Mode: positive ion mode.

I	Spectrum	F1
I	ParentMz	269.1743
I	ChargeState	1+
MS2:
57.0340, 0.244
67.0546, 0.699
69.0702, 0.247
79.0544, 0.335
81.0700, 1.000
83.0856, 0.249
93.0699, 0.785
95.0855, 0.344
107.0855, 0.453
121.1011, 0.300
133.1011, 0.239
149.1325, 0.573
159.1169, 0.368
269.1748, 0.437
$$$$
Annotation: Ion formula C15H25O4+; adduct and structure open. RT = 315 s.
Peak formulas, by exact mass: 57.0340: C3H5O+ | 67.0546: C5H7+ | 69.0702: C5H9+ | 79.0544: C6H7+ | 81.0700: C6H9+ | 83.0856: C6H11+ | 93.0699: C7H9+ | 95.0855: C7H11+ | 107.0855: C8H11+ | 121.1011: C9H13+ | 133.1011: C10H13+ | 149.1325: C11H17+ | 159.1169: C12H15+ | 269.1748: precursor

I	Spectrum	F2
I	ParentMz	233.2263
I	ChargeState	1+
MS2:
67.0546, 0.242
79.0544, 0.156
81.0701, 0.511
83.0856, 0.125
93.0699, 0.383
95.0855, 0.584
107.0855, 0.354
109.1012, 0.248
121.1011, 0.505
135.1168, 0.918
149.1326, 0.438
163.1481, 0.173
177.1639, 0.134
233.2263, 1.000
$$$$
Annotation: Ion formula C17H29+; adduct and structure open. RT = 317 s.
Peak formulas, by exact mass: 67.0546: C5H7+ | 79.0544: C6H7+ | 81.0701: C6H9+ | 83.0856: C6H11+ | 93.0699: C7H9+ | 95.0855: C7H11+ | 107.0855: C8H11+ | 109.1012: C8H13+ | 121.1011: C9H13+ | 135.1168: C10H15+ (C7H14 lost) | 149.1326: C11H17+ (C6H12 lost) | 163.1481: C12H19+ (C5H10 lost) | 177.1639: C13H21+ (C4H8 lost) | 233.2263: precursor
Possible structures for C17H30O [M+H-H2O]+ (probability): heptadeca-7,9,12-trien-6-ol, CCCCC=CCC=CC=CC(O)CCCCC, p=0.08 | C=CCCCCCC(O)C=CC=CCCCCC (in silico), p=0.04 | none of these, p=0.88

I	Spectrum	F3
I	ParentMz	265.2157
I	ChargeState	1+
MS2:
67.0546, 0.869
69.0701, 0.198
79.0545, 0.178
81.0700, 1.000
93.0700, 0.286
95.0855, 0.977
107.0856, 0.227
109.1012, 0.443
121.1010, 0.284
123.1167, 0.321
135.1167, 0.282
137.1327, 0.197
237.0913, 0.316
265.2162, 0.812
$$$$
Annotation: Ion formula C17H29O2+; adduct and structure open. RT = 321 s.
Peak formulas, by exact mass: 67.0546: C5H7+ | 69.0701: C5H9+ | 79.0545: C6H7+ | 81.0700: C6H9+ | 93.0700: C7H9+ | 95.0855: C7H11+ | 107.0856: C8H11+ | 109.1012: C8H13+ | 121.1010: C9H13+ | 123.1167: C9H15+ | 135.1167: C10H15+ | 137.1327: C10H17+ | 265.2162: precursor

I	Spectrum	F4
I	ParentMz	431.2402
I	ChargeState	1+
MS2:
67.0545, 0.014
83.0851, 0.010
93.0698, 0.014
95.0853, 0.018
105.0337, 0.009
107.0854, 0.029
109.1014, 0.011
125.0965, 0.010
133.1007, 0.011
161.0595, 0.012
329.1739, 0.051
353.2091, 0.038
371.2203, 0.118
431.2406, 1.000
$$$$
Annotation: Ion C23H36NaO6+, likely [M+Na]+ of C23H36O6; structure open. RT = 322 s.
Peak formulas, by exact mass: 67.0545: C5H7+ | 83.0851: C6H11+ | 93.0698: C7H9+ | 95.0853: C7H11+ | 105.0337: C7H5O+ | 107.0854: C8H11+ | 109.1014: C8H13+ | 125.0965: C8H13O+ | 133.1007: C10H13+ | 161.0595: C10H9O2+ | 329.1739: C20H25O4+ | 353.2091: C21H30NaO3+ (C2H6O3 lost) | 371.2203: C21H32NaO4+ (C2H4O2 lost) | 431.2406: precursor

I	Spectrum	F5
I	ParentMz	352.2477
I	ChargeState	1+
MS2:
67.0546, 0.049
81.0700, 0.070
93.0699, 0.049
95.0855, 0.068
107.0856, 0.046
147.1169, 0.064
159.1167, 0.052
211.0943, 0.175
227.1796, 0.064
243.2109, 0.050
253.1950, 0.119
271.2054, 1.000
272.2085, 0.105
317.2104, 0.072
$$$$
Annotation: Ion C20H34NO4+, likely [M+NH4]+ of C20H30O4; structure open. RT = 324 s.
Peak formulas, by exact mass: 67.0546: C5H7+ | 81.0700: C6H9+ | 93.0699: C7H9+ | 95.0855: C7H11+ | 107.0856: C8H11+ | 147.1169: C11H15+ | 159.1167: C12H15+ | 227.1796: C17H23+ | 243.2109: C18H27+ | 253.1950: C19H25+ (CH9NO4 lost) | 271.2054: C19H27O+ (CH7NO3 lost) | 317.2104: C20H29O3+ (H2O + NH3 lost)
Possible structures for C20H30O4 [M+NH4]+ (probability): CC12CCC3(C1)C(=O)CC1C(C)(C(=O)O)CCCC1(C)C3C(O)C2, p=0.06 | CC12CCOC1C1C(=O)CC3C(C)(C(=O)O)CCCC3(C)C1CC2, p=0.05 | none of these, p=0.89

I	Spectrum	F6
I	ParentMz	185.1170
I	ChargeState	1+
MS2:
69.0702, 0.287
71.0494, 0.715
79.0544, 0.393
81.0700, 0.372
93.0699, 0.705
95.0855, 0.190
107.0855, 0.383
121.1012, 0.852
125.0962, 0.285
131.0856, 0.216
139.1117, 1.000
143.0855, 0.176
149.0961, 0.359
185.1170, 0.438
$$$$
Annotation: Ion formula C10H17O3+; adduct and structure open. RT = 326 s.
Peak formulas, by exact mass: 69.0702: C5H9+ | 71.0494: C4H7O+ | 79.0544: C6H7+ | 81.0700: C6H9+ | 93.0699: C7H9+ (C3H8O3 lost) | 95.0855: C7H11+ (C3H6O3 lost) | 107.0855: C8H11+ (C2H6O3 lost) | 121.1012: C9H13+ (CH2O2 + H2O lost) | 125.0962: C8H13O+ (C2H4O2 lost) | 131.0856: C10H11+ (3 H2O lost) | 139.1117: C9H15O+ (CH2O2 lost) | 149.0961: C10H13O+ (2 H2O lost) | 185.1170: precursor

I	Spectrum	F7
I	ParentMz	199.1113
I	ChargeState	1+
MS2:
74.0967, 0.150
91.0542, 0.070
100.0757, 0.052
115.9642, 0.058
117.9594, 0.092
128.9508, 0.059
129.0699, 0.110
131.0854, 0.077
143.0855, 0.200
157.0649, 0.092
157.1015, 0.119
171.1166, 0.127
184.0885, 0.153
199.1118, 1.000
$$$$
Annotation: Ion formula C14H15O+; adduct and structure open. RT = 327 s.
Peak formulas, by exact mass: 91.0542: C7H7+ | 129.0699: C10H9+ (C4H6O lost) | 131.0854: C10H11+ (C4H4O lost) | 143.0855: C11H11+ (C3H4O lost) | 157.0649: C11H9O+ (C3H6 lost) | 157.1015: C12H13+ (C2H2O lost) | 171.1166: C13H15+ (CO lost) | 184.0885: C13H12O+• | 199.1118: precursor

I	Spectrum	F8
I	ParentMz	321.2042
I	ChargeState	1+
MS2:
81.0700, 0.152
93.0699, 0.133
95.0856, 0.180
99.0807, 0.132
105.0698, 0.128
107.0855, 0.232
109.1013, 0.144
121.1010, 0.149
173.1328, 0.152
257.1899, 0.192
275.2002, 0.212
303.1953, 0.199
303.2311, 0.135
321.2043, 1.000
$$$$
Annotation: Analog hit: FA 18:2;O3 | [M+H-2H2O]+ | delta +27.9949 | +CO. Ion formula C19H29O4+. Treat the relationship as a lead only. RT = 328 s.
Peak formulas, by exact mass: 81.0700: C6H9+ | 93.0699: C7H9+ | 95.0856: C7H11+ | 105.0698: C8H9+ | 107.0855: C8H11+ | 109.1013: C8H13+ | 121.1010: C9H13+ | 173.1328: C13H17+ | 257.1899: C18H25O+ (CH2O2 + H2O lost) | 275.2002: C18H27O2+ (CH2O2 lost) | 303.1953: C19H27O3+ (H2O lost) | 321.2043: precursor

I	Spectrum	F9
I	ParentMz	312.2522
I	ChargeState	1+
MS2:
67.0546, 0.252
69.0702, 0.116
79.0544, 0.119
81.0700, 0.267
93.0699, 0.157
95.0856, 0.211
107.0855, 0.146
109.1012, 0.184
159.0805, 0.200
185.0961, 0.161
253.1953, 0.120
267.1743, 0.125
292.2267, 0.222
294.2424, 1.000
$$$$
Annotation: Ion formula C18H34NO3+; adduct and structure open. RT = 328 s.
Peak formulas, by exact mass: 67.0546: C5H7+ | 69.0702: C5H9+ | 79.0544: C6H7+ | 81.0700: C6H9+ | 93.0699: C7H9+ | 95.0856: C7H11+ | 107.0855: C8H11+ | 109.1012: C8H13+ | 159.0805: C11H11O+ | 294.2424: C18H32NO2+ (H2O lost)

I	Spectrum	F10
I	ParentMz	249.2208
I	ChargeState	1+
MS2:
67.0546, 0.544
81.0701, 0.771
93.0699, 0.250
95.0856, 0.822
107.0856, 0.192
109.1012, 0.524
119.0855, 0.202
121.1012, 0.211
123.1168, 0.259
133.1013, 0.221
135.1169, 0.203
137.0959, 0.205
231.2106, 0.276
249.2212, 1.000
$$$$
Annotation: Ion formula C17H29O+; adduct and structure open. RT = 328 s.
Peak formulas, by exact mass: 67.0546: C5H7+ | 81.0701: C6H9+ | 93.0699: C7H9+ | 95.0856: C7H11+ | 107.0856: C8H11+ | 109.1012: C8H13+ | 119.0855: C9H11+ | 121.1012: C9H13+ | 123.1168: C9H15+ | 133.1013: C10H13+ | 135.1169: C10H15+ | 137.0959: C9H13O+ | 231.2106: C17H27+ (H2O lost) | 249.2212: precursor

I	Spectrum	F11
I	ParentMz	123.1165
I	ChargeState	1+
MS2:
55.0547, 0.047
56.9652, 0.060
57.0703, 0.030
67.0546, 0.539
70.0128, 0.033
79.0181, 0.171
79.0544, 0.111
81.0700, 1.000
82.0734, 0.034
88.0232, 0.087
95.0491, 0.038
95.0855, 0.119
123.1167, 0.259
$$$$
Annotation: Ion formula C9H15+; adduct and structure open. RT = 329 s.
Peak formulas, by exact mass: 55.0547: C4H7+ (C5H8 lost) | 67.0546: C5H7+ (C4H8 lost) | 79.0544: C6H7+ (C3H8 lost) | 81.0700: C6H9+ (C3H6 lost) | 95.0855: C7H11+ (C2H4 lost) | 123.1167: precursor

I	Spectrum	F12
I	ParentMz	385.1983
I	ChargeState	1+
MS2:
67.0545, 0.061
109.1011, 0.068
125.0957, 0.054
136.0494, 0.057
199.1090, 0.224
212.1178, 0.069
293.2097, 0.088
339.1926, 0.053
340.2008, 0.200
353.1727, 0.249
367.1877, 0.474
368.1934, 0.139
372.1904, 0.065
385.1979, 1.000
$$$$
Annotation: Ion C21H30NaO5+, likely [M+Na]+ of C21H30O5; structure open. RT = 330 s.
Peak formulas, by exact mass: 67.0545: C5H7+ | 109.1011: C8H13+ | 125.0957: C8H13O+ | 199.1090: C12H16NaO+ | 212.1178: C13H17NaO+• | 339.1926: C20H28NaO3+ (CH2O2 lost) | 340.2008: C20H29NaO3+• | 353.1727: C20H26NaO4+ (CH4O lost) | 367.1877: C21H28NaO4+ (H2O lost) | 372.1904: C20H29NaO5+• | 385.1979: precursor

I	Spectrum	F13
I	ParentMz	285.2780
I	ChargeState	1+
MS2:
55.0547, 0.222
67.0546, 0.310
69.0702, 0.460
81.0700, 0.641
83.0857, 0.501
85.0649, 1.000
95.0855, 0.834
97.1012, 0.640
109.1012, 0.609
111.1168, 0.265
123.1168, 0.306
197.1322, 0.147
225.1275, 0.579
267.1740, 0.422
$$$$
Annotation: Ion formula C18H37O2+; adduct and structure open. Class: Fatty Acyls. RT = 331 s.
Peak formulas, by exact mass: 55.0547: C4H7+ | 67.0546: C5H7+ | 69.0702: C5H9+ | 81.0700: C6H9+ | 83.0857: C6H11+ | 85.0649: C5H9O+ | 95.0855: C7H11+ | 97.1012: C7H13+ | 109.1012: C8H13+ | 111.1168: C8H15+ | 123.1168: C9H15+

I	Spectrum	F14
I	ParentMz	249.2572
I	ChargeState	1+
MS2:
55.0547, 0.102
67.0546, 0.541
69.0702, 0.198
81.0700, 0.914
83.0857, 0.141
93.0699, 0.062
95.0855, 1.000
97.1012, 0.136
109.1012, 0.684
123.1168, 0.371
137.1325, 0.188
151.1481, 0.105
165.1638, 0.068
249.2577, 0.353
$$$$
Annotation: Ion formula C18H33+; adduct and structure open. RT = 332 s.
Peak formulas, by exact mass: 55.0547: C4H7+ | 67.0546: C5H7+ | 69.0702: C5H9+ | 81.0700: C6H9+ | 83.0857: C6H11+ | 93.0699: C7H9+ | 95.0855: C7H11+ | 97.1012: C7H13+ | 109.1012: C8H13+ | 123.1168: C9H15+ | 137.1325: C10H17+ | 151.1481: C11H19+ (C7H14 lost) | 165.1638: C12H21+ (C6H12 lost) | 249.2577: precursor

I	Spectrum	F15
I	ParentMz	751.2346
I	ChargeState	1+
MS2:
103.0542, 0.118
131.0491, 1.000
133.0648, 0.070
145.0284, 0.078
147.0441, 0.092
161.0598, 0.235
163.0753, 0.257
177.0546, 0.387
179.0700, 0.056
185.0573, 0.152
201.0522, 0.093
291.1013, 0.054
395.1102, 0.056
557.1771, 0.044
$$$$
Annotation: Ion C40H40NaO13+, likely [M+Na]+ of C40H40O13; structure open. RT = 334 s.
Peak formulas, by exact mass: 103.0542: C8H7+ | 131.0491: C9H7O+ | 133.0648: C9H9O+ | 145.0284: C9H5O2+ | 147.0441: C9H7O2+ | 161.0598: C10H9O2+ | 163.0753: C10H11O2+ | 177.0546: C10H9O3+ | 179.0700: C10H11O3+ | 185.0573: C10H10NaO2+ | 201.0522: C10H10NaO3+ | 291.1013: C19H15O3+ | 395.1102: C20H20NaO7+ | 557.1771: C30H30NaO9+
Possible structures for C40H40O13 [M+Na]+ (probability): COc1cc(C=CC(=O)OCC=Cc2ccc(OC(COC(=O)C=Cc3ccc(O)c(OC)c3)C(O)c3ccc(O)c(OC)c3)c(OC)c2)ccc1O (in silico), p=0.19 | none of these, p=0.81

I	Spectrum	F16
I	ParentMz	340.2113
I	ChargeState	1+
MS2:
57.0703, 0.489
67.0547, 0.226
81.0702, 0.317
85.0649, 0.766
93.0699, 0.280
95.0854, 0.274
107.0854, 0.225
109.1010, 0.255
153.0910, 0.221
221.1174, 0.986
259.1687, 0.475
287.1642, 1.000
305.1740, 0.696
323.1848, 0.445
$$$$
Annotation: Ion C18H30NO5+, likely [M+NH4]+ of C18H26O5; structure open. RT = 335 s.
Peak formulas, by exact mass: 57.0703: C4H9+ | 67.0547: C5H7+ | 81.0702: C6H9+ | 85.0649: C5H9O+ | 93.0699: C7H9+ | 95.0854: C7H11+ | 107.0854: C8H11+ | 109.1010: C8H13+ | 153.0910: C9H13O2+ | 221.1174: C13H17O3+ | 259.1687: C17H23O2+ (CH7NO3 lost) | 287.1642: C18H23O3+ (2 H2O + NH3 lost) | 305.1740: C18H25O4+ (H2O + NH3 lost) | 323.1848: C18H27O5+ (NH3 lost)

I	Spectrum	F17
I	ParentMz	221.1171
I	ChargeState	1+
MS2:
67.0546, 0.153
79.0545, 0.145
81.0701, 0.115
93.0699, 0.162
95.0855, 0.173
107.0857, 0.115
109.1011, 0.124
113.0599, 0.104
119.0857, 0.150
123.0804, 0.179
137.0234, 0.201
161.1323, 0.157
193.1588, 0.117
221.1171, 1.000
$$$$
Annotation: Ion formula C13H17O3+; adduct and structure open. May be an in-source fragment of F16. RT = 335 s.
Peak formulas, by exact mass: 67.0546: C5H7+ | 79.0545: C6H7+ | 81.0701: C6H9+ | 93.0699: C7H9+ | 95.0855: C7H11+ | 107.0857: C8H11+ | 109.1011: C8H13+ | 113.0599: C6H9O2+ | 119.0857: C9H11+ | 123.0804: C8H11O+ (C5H6O2 lost) | 137.0234: C7H5O3+ (C6H12 lost) | 221.1171: precursor

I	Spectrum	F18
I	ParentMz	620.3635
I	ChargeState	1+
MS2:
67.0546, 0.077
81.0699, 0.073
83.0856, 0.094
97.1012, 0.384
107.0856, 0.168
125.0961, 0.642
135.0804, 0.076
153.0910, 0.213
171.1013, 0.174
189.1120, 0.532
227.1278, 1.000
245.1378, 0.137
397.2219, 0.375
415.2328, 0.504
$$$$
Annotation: Best ion formula, uncertain: C30H54NO12+. RT = 336 s.
Peak formulas, by exact mass: 67.0546: C5H7+ | 81.0699: C6H9+ | 83.0856: C6H11+ | 97.1012: C7H13+ | 107.0856: C8H11+ | 125.0961: C8H13O+ | 135.0804: C9H11O+ | 153.0910: C9H13O2+ | 171.1013: C9H15O3+ | 189.1120: C9H17O4+ | 227.1278: C12H19O4+ | 245.1378: C12H21O5+ | 397.2219: C21H33O7+ | 415.2328: C21H35O8+

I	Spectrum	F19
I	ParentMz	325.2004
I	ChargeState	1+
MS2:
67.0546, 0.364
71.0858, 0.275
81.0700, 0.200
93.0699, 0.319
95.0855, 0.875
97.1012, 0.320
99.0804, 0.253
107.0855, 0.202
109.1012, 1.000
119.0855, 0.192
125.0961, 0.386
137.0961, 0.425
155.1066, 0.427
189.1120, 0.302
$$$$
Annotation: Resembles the [M+H-H2O]+ spectrum of FA 18:3;O2 (m/z 293.2111); the precursor differs by +O2. Ion formula C18H29O5+. The link is tentative. RT = 337 s.
Peak formulas, by exact mass: 67.0546: C5H7+ | 81.0700: C6H9+ | 93.0699: C7H9+ | 95.0855: C7H11+ | 97.1012: C7H13+ | 107.0855: C8H11+ | 109.1012: C8H13+ | 119.0855: C9H11+ | 125.0961: C8H13O+ | 137.0961: C9H13O+ | 155.1066: C9H15O2+

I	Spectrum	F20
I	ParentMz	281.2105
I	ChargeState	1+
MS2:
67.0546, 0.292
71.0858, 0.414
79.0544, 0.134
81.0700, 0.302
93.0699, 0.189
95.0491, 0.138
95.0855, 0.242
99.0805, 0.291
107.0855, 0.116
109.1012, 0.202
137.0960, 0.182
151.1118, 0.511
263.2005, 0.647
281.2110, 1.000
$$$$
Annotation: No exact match. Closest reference: FA 18:3;O ([M+H]+ 295.2268), shifted by -14.0157 (-CH2). Likely C17H28O3, observed as [M+H]+. Likely change: one CH2 fewer (demethylated form or lower homolog). The scaffold is a hypothesis. RT = 338 s.
Peak formulas, by exact mass: 67.0546: C5H7+ | 71.0858: C5H11+ | 79.0544: C6H7+ | 81.0700: C6H9+ | 93.0699: C7H9+ | 95.0491: C6H7O+ | 95.0855: C7H11+ | 99.0805: C6H11O+ | 107.0855: C8H11+ | 109.1012: C8H13+ | 137.0960: C9H13O+ | 151.1118: C10H15O+ | 263.2005: C17H27O2+ (H2O lost) | 281.2110: precursor

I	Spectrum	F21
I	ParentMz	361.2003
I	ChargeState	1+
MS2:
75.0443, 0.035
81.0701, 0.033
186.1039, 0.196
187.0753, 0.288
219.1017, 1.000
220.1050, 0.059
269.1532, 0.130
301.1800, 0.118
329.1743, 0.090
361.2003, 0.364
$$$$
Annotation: Ion formula C21H29O5+; adduct and structure open. RT = 339 s.
Peak formulas, by exact mass: 186.1039: C13H14O+• | 187.0753: C12H11O2+ | 219.1017: C13H15O3+ | 269.1532: C18H21O2+ (C3H8O3 lost) | 301.1800: C19H25O3+ (C2H4O2 lost) | 329.1743: C20H25O4+ (CH4O lost) | 361.2003: precursor

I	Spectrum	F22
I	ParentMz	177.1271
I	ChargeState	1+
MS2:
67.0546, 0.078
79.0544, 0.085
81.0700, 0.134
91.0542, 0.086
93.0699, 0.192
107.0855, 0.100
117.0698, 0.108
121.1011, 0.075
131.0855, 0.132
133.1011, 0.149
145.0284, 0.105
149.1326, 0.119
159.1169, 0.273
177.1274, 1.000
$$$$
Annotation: Ion formula C12H17O+; adduct and structure open. RT = 343 s.
Peak formulas, by exact mass: 67.0546: C5H7+ | 79.0544: C6H7+ (C6H10O lost) | 81.0700: C6H9+ (C6H8O lost) | 91.0542: C7H7+ (C5H10O lost) | 93.0699: C7H9+ (C5H8O lost) | 107.0855: C8H11+ (C4H6O lost) | 117.0698: C9H9+ (C3H8O lost) | 121.1011: C9H13+ (C3H4O lost) | 131.0855: C10H11+ (C2H6O lost) | 133.1011: C10H13+ (C2H4O lost) | 149.1326: C11H17+ (CO lost) | 159.1169: C12H15+ (H2O lost) | 177.1274: precursor

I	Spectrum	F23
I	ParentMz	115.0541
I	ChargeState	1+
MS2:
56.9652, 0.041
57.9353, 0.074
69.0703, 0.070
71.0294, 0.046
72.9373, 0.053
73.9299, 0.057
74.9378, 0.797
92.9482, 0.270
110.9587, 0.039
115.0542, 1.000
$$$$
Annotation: Unassigned. RT = 344 s

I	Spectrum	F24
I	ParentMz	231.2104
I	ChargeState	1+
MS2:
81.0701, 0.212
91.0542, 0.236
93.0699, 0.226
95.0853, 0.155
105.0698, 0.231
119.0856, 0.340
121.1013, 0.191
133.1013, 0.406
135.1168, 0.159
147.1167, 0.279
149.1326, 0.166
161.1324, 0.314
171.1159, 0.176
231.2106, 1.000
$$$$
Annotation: Ion formula C17H27+; adduct and structure open. RT = 344 s.
Peak formulas, by exact mass: 81.0701: C6H9+ | 91.0542: C7H7+ | 93.0699: C7H9+ | 95.0853: C7H11+ | 105.0698: C8H9+ | 119.0856: C9H11+ | 121.1013: C9H13+ | 133.1013: C10H13+ (C7H14 lost) | 135.1168: C10H15+ (C7H12 lost) | 147.1167: C11H15+ (C6H12 lost) | 149.1326: C11H17+ (C6H10 lost) | 161.1324: C12H17+ (C5H10 lost) | 231.2106: precursor

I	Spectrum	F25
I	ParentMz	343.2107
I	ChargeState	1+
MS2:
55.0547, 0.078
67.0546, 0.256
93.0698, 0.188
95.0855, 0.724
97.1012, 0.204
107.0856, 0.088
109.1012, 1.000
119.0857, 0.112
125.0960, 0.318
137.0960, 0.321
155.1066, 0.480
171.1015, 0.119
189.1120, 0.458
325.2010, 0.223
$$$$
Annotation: Ion formula C18H31O6+; adduct and structure open. RT = 345 s.
Peak formulas, by exact mass: 55.0547: C4H7+ | 67.0546: C5H7+ | 93.0698: C7H9+ | 95.0855: C7H11+ | 97.1012: C7H13+ | 107.0856: C8H11+ | 109.1012: C8H13+ | 119.0857: C9H11+ | 125.0960: C8H13O+ | 137.0960: C9H13O+ | 155.1066: C9H15O2+ | 171.1015: C9H15O3+ | 189.1120: C9H17O4+ | 325.2010: C18H29O5+ (H2O lost)

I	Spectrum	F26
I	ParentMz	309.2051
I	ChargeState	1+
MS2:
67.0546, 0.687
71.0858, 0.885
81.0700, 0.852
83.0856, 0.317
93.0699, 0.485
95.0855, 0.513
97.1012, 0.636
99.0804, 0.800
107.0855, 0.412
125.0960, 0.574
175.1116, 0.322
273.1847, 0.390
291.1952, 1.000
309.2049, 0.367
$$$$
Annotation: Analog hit: FA 18:3;O | [M+H]+ | delta +13.9793 | +O -H2. Likely C18H28O4, observed as [M+H]+. Probably CH2 oxidized to a carbonyl; the site is not known. The scaffold is a hypothesis. RT = 348 s.
Peak formulas, by exact mass: 67.0546: C5H7+ | 71.0858: C5H11+ | 81.0700: C6H9+ | 83.0856: C6H11+ | 93.0699: C7H9+ | 95.0855: C7H11+ | 97.1012: C7H13+ | 99.0804: C6H11O+ | 107.0855: C8H11+ | 125.0960: C8H13O+ | 175.1116: C12H15O+ | 291.1952: C18H27O3+ (H2O lost) | 309.2049: precursor

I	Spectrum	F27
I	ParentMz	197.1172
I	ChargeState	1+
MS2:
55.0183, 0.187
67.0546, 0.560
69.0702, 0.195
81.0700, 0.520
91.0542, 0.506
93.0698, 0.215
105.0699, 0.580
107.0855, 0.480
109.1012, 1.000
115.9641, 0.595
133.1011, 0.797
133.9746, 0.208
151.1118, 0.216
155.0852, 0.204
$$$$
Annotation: Ion formula C11H17O3+; adduct and structure open. RT = 348 s.
Peak formulas, by exact mass: 55.0183: C3H3O+ | 67.0546: C5H7+ | 69.0702: C5H9+ | 81.0700: C6H9+ | 91.0542: C7H7+ | 93.0698: C7H9+ | 105.0699: C8H9+ (C3H8O3 lost) | 107.0855: C8H11+ (C3H6O3 lost) | 109.1012: C8H13+ (C3H4O3 lost) | 133.1011: C10H13+ (CH2O2 + H2O lost) | 151.1118: C10H15O+ (CH2O2 lost)
Possible structures for C11H16O3 [M+H]+ (probability): Loliolide, CC1(C)CC(O)CC2(C)OC(=O)C=C12, p=0.13 | 1-oxacyclododec-9-ene-2,12-dione, O=C1CC=CCCCCCCC(=O)O1, p=0.04 | none of these, p=0.83

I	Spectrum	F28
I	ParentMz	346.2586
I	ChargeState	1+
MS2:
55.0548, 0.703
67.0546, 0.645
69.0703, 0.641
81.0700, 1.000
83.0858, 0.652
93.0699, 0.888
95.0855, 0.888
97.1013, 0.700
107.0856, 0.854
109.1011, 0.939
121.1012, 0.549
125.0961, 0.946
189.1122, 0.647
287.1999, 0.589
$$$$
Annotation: Ion formula C18H36NO5+; adduct and structure open. RT = 349 s.
Peak formulas, by exact mass: 55.0548: C4H7+ | 67.0546: C5H7+ | 69.0703: C5H9+ | 81.0700: C6H9+ | 83.0858: C6H11+ | 93.0699: C7H9+ | 95.0855: C7H11+ | 97.1013: C7H13+ | 107.0856: C8H11+ | 109.1011: C8H13+ | 121.1012: C9H13+ | 125.0961: C8H13O+ | 189.1122: C9H17O4+

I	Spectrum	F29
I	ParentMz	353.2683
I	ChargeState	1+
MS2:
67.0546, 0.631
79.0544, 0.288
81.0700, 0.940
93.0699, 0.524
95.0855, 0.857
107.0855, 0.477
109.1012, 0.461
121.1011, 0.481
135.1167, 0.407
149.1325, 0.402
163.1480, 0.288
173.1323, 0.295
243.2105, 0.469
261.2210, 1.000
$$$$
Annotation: [M+H]+ of MG 18:3, C21H36O4. RT = 350 s.
Peak formulas, by exact mass: 67.0546: C5H7+ | 79.0544: C6H7+ | 81.0700: C6H9+ | 93.0699: C7H9+ | 95.0855: C7H11+ | 107.0855: C8H11+ | 109.1012: C8H13+ | 121.1011: C9H13+ | 135.1167: C10H15+ | 149.1325: C11H17+ | 163.1480: C12H19+ | 173.1323: C13H17+ | 243.2105: C18H27+ | 261.2210: C18H29O+ (C3H8O3 lost)

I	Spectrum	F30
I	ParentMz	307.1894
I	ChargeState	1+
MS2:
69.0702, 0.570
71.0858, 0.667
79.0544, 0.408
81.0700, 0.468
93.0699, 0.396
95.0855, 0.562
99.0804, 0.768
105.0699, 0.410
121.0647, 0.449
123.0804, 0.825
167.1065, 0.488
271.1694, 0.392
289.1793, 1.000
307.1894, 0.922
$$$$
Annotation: Ion formula C18H27O4+; adduct and structure open. RT = 351 s.
Peak formulas, by exact mass: 69.0702: C5H9+ | 71.0858: C5H11+ | 79.0544: C6H7+ | 81.0700: C6H9+ | 93.0699: C7H9+ | 95.0855: C7H11+ | 99.0804: C6H11O+ | 105.0699: C8H9+ | 121.0647: C8H9O+ | 123.0804: C8H11O+ | 167.1065: C10H15O2+ | 271.1694: C18H23O2+ (2 H2O lost) | 289.1793: C18H25O3+ (H2O lost) | 307.1894: precursor

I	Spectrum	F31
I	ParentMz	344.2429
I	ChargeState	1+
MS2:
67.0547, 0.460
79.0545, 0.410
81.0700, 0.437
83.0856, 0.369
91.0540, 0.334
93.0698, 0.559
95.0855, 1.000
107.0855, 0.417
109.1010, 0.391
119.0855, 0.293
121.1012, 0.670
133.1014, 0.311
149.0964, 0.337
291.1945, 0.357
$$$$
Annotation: Ion formula C18H34NO5+; adduct and structure open. RT = 352 s.
Peak formulas, by exact mass: 67.0547: C5H7+ | 79.0545: C6H7+ | 81.0700: C6H9+ | 83.0856: C6H11+ | 91.0540: C7H7+ | 93.0698: C7H9+ | 95.0855: C7H11+ | 107.0855: C8H11+ | 109.1010: C8H13+ | 119.0855: C9H11+ | 121.1012: C9H13+ | 133.1014: C10H13+ | 149.0964: C10H13O+ | 291.1945: C18H27O3+ (2 H2O + NH3 lost)

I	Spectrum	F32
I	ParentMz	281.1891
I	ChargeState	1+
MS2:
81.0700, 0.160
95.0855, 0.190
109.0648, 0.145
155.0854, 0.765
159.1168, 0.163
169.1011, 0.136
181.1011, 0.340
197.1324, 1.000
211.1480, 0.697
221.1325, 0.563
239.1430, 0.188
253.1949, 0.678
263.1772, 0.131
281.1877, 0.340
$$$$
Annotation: Ion formula C20H25O+; adduct and structure open. Class: Prenol lipids. RT = 354 s.
Peak formulas, by exact mass: 81.0700: C6H9+ | 95.0855: C7H11+ | 109.0648: C7H9O+ | 155.0854: C12H11+ | 159.1168: C12H15+ | 169.1011: C13H13+ | 181.1011: C14H13+ | 197.1324: C15H17+ (C5H8O lost) | 211.1480: C16H19+ (C4H6O lost) | 221.1325: C17H17+ (C3H8O lost) | 239.1430: C17H19O+ (C3H6 lost) | 253.1949: C19H25+ (CO lost) | 281.1877: precursor

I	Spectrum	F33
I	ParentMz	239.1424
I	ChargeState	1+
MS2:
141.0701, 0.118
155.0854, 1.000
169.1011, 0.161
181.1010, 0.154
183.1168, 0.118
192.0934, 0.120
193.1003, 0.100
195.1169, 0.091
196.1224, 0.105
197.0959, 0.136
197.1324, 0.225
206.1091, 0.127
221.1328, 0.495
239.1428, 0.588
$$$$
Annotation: Ion formula C17H19O+; adduct and structure open. Possibly an in-source product of F32. RT = 355 s.
Peak formulas, by exact mass: 141.0701: C11H9+ (C6H10O lost) | 155.0854: C12H11+ (C5H8O lost) | 169.1011: C13H13+ (C4H6O lost) | 181.1010: C14H13+ (C3H6O lost) | 183.1168: C14H15+ (C3H4O lost) | 192.0934: C15H12+• | 193.1003: C15H13+ (C2H6O lost) | 195.1169: C15H15+ (C2H4O lost) | 197.0959: C14H13O+ (C3H6 lost) | 197.1324: C15H17+ (C2H2O lost) | 206.1091: C16H14+• | 221.1328: C17H17+ (H2O lost) | 239.1428: precursor

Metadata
Acquired on: Q Exactive
Study design: Fecal metabolomics of rats on a control or prebiotic diet, housed under normal light-dark cycles (NLD) or chronic disruption of rhythms (CDR), with sleep disruption (SD) or home cage (HC) conditions. The study asks how diet and circadian disruption change the gut metabolome.
Preparation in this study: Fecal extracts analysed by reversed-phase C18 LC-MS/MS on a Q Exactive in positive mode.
Sample: run type: medium control
Title: ONR Primary - Rat - fecal
Repository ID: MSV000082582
